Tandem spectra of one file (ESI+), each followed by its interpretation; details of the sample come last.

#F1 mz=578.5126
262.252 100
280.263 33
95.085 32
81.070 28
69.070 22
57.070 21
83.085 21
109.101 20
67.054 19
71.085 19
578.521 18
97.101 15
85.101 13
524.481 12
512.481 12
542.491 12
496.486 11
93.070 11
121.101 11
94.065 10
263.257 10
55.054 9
Composition C36H68NO4+; not identified further. Estimated probability 1.00. Retention time: 629 s.
Peak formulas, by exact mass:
  542.491 C36H64NO2+ (loss of 2 H2O)
  524.481 C36H62NO+ (loss of 3 H2O)
  512.481 C35H62NO+ (loss of CH6O3)
  496.486 C35H62N+ (loss of CH6O4)
  280.263 C18H34NO+
  262.252 C18H32N+
  109.101 C8H13+
  97.101 C7H13+
  95.085 C7H11+
  94.065 C6H8N+
  93.070 C7H9+
  85.101 C6H13+
  83.085 C6H11+
  81.070 C6H9+
  71.085 C5H11+
  69.070 C5H9+
  67.054 C5H7+
  57.070 C4H9+
  55.054 C4H7+

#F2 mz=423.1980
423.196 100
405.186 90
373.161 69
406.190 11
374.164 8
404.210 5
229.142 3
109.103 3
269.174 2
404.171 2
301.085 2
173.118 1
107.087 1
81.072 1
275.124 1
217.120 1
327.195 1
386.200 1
C20H32NaO8+; most likely C20H32O8 as [M+Na]+. No structure assigned. Estimated probability 0.92. Retention time: 262 s.
Peak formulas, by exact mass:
  423.196 precursor
  405.186 C20H30NaO7+ (loss of H2O)

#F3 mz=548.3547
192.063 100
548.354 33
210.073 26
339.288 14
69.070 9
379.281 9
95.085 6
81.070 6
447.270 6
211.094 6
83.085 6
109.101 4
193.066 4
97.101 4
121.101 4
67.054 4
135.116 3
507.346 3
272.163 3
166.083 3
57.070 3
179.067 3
C29H51NNaO7+; most likely C29H51NO7 as [M+Na]+. No structure assigned. Estimated probability 0.94. Retention time: 522 s.
Peak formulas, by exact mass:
  548.354 precursor
  447.270 C24H40NaO6+ (loss of C5H11NO)
  379.281 C21H40NaO4+ (loss of C8H11NO3)
  339.288 C21H39O3+
  211.094 C9H16NaO4+
  210.073 C8H13NNaO4+
  192.063 C8H11NNaO3+
  95.085 C7H11+
  83.085 C6H11+
  81.070 C6H9+
  69.070 C5H9+

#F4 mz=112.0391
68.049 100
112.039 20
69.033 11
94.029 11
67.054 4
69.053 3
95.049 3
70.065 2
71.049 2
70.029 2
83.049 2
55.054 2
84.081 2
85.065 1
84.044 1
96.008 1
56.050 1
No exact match. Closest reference: 3-Furoic acid, O=C(O)c1ccoc1 ([M+H]+ 113.0233), shifted by -0.9840 (+HN -O). Ion C5H6NO2+, neutral C5H5NO2. Most simply O replaced by NH (such as acid to amide), position undetermined. The link is tentative. Retention time: 32 s.
Peak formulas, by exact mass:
  112.039 precursor
  94.029 C5H4NO+ (loss of H2O)
  70.029 C3H4NO+ (loss of C2H2O)
  69.033 C4H5O+ (loss of HNCO)
  68.049 C4H6N+ (loss of CO2)
  56.050 C3H6N+ (loss of C2O2)

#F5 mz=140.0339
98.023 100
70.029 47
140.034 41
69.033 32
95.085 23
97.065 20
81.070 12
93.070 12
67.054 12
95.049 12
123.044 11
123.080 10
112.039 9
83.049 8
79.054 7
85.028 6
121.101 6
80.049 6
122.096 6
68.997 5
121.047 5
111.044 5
Composition C6H6NO3+; not identified further. Estimated probability 0.95. Retention time: 190 s.
Peak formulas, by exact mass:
  140.034 precursor
  112.039 C5H6NO2+ (loss of CO)
  98.023 C4H4NO2+ (loss of C2H2O)
  85.028 C4H5O2+ (loss of C2HNO)
  70.029 C3H4NO+ (loss of C3H2O2)
  69.033 C4H5O+ (loss of C2HNO2)
  68.997 C3HO2+ (loss of C3H5NO)

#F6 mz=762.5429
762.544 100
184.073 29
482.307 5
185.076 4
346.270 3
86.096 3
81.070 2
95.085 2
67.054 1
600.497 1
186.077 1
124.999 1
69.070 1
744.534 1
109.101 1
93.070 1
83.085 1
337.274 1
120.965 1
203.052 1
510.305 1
Lipid: PC O-36:7 (C44H76NO7P, [M+H]+). Retention time: 592 s.
Peak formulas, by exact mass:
  762.544 precursor
  600.497 C38H66NO4+ (loss of C6H11O3P)
  184.073 C5H15NO4P+
  95.085 C7H11+
  86.096 C5H12N+
  81.070 C6H9+
  67.054 C5H7+

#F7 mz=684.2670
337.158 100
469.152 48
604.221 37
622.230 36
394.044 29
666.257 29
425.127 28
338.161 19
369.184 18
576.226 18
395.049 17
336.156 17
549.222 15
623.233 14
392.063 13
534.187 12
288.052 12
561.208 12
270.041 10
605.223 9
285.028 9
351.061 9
Level 4: C33H38FN5O10 | [M+H]+. Retention time: 339 s.
Peak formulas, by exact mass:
  666.257 C33H37FN5O9+ (loss of H2O)
  425.127 C23H20FNO6+•
  395.049 C19H11N2O8+
  288.052 C12H7FN5O3+

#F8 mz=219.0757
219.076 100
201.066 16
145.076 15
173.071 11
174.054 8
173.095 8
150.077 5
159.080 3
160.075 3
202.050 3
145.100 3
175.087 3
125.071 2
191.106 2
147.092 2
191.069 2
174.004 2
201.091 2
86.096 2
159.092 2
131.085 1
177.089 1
C11H11N2O3+; most likely C11H10N2O3 as [M+H]+. No structure assigned. Estimated probability 0.79. Retention time: 174 s.
Peak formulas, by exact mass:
  219.076 precursor
  202.050 C11H8NO3+ (loss of NH3)
  201.066 C11H9N2O2+ (loss of H2O)
  175.087 C10H11N2O+ (loss of CO2)
  174.054 C10H8NO2+ (loss of CH3NO)
  173.071 C10H9N2O+ (loss of CH2O2)
  160.075 C10H10NO+ (loss of CHNO2)
  147.092 C9H11N2+ (loss of C2O3)
  145.076 C9H9N2+ (loss of C2H2O3)
  131.085 C10H11+ (loss of CN2O3)

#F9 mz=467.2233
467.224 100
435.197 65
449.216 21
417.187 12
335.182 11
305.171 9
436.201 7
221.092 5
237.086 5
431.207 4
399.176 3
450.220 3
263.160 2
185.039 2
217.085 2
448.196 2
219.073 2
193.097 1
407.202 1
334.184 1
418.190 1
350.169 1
C22H36NaO9+; most likely C22H36O9 as [M+Na]+. No structure assigned. Estimated probability 0.96. Retention time: 212 s.
Peak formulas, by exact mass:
  467.224 precursor
  435.197 C21H32NaO8+ (loss of CH4O)
  335.182 C17H28NaO5+ (loss of C5H8O4)
  305.171 C16H26NaO4+ (loss of C6H10O5)

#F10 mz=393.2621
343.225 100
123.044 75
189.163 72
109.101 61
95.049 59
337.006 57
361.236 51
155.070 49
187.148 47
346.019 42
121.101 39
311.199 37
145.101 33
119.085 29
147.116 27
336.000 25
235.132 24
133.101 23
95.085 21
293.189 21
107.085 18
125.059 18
C23H37O5+; most likely C23H36O5 as [M+H]+. No structure assigned. Class: Prenol lipids. Estimated probability 0.99. Retention time: 330 s.
Peak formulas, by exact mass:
  361.236 C22H33O4+ (loss of CH4O)
  343.225 C22H31O3+ (loss of CH6O2)
  311.199 C21H27O2+ (loss of C2H10O3)
  293.189 C21H25O+ (loss of C2H12O4)
  235.132 C14H19O3+ (loss of C9H18O2)
  189.163 C14H21+
  187.148 C14H19+
  155.070 C8H11O3+
  147.116 C11H15+
  145.101 C11H13+
  133.101 C10H13+
  125.059 C7H9O2+
  123.044 C7H7O2+
  119.085 C9H11+
  109.101 C8H13+
  107.085 C8H11+
  95.085 C7H11+
  95.049 C6H7O+

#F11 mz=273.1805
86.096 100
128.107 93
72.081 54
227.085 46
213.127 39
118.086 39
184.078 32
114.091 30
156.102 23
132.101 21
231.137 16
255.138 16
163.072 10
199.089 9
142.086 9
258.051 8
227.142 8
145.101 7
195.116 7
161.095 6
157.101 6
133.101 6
C13H25N2O4+; most likely C13H24N2O4 as [M+H]+. No structure assigned. Estimated probability 0.91. Retention time: 221 s.
Peak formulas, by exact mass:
  161.095 C11H13O+ (loss of C2H12N2O3)
  157.101 C12H13+ (loss of CH12N2O4)
  156.102 C8H14NO2+ (loss of C5H11NO2)
  145.101 C11H13+ (loss of C2H12N2O4)
  142.086 C7H12NO2+ (loss of C6H13NO2)
  133.101 C10H13+ (loss of C3H12N2O4)
  132.101 C6H14NO2+ (loss of C7H11NO2)
  128.107 C7H14NO+ (loss of C6H11NO3)
  118.086 C5H12NO2+ (loss of C8H13NO2)
  114.091 C6H12NO+ (loss of C7H13NO3)
  86.096 C5H12N+ (loss of C8H13NO4)
  72.081 C4H10N+
Possible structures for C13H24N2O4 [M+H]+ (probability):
  5% CC(=O)NC(CC(C)C)C(=O)NC(C(=O)O)C(C)C
  5% CCC(C)C(NC(C)=O)C(=O)NC(C(=O)O)C(C)C (in silico)
  4% CC(=O)NC(C(=O)NC(CC(C)C)C(=O)O)C(C)C
  86% not listed

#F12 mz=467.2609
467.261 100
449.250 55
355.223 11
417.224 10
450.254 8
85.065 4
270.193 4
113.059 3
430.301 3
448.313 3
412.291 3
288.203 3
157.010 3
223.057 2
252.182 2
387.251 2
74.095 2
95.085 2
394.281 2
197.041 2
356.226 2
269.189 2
C23H40NaO8+; most likely C23H40O8 as [M+Na]+. No structure assigned. Estimated probability 0.91. Retention time: 267 s.
Peak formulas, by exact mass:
  467.261 precursor
  449.250 C23H38NaO7+ (loss of H2O)
  223.057 C9H12NaO5+
  157.010 C4H6NaO5+
  113.059 C6H9O2+
  85.065 C5H9O+

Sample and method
Organism or sample type: Alternaria
Instrument: Q Exactive
Study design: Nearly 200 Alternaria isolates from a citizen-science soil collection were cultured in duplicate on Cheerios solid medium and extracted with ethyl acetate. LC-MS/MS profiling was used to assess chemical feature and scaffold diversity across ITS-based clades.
Material: fungal culture extract
Extract: ethyl acetate
Time: 3 weeks
Method: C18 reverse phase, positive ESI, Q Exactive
Dataset: Chemical and Genetic Fungal Diversity
